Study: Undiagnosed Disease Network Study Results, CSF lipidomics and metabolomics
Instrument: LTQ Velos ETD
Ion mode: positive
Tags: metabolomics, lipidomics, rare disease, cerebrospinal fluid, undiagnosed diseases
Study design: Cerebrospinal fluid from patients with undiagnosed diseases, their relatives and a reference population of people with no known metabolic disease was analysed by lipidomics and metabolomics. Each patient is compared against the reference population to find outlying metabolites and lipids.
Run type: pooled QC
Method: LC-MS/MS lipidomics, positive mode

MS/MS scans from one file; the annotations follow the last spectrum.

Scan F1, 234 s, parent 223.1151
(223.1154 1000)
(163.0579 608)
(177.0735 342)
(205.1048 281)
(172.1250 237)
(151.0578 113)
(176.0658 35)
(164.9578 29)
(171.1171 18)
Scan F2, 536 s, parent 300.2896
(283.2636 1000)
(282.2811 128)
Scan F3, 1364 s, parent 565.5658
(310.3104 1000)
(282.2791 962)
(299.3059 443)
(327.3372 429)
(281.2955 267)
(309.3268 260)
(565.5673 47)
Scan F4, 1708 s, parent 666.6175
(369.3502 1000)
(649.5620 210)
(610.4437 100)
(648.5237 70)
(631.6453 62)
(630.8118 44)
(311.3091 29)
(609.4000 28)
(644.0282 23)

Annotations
F1 (223.1151): The ion is C13H19OS+. Likely class: Thiophenols.
Fragment ions: m/z 151.0578 C9H11S+ (C4H8O lost); m/z 163.0579 C10H11S+ (C3H8O lost); m/z 172.1250 C13H16+•; m/z 177.0735 C11H13S+ (C2H6O lost); m/z 205.1048 C13H17S+ (H2O lost); m/z 223.1154 C13H19OS+ (precursor)
F2 (300.2896): The ion is C18H38NO2+.
Fragment ions: m/z 283.2636 C18H35O2+ (NH3 lost)
F3 (565.5658): The ion is C36H73N2O2+. Likely class: Fatty Acyls. Confidence 1.00.
Fragment ions: m/z 281.2955 C18H37N2+; m/z 282.2791 C18H36NO+; m/z 299.3059 C18H39N2O+; m/z 309.3268 C20H41N2+; m/z 310.3104 C20H40NO+; m/z 327.3372 C20H43N2O+; m/z 565.5673 C36H73N2O2+ (precursor)
F4 (666.6175): Lipid: CE 18:2 (C45H76O2, [M+NH4]+).
Fragment ions: m/z 369.3502 C27H45+
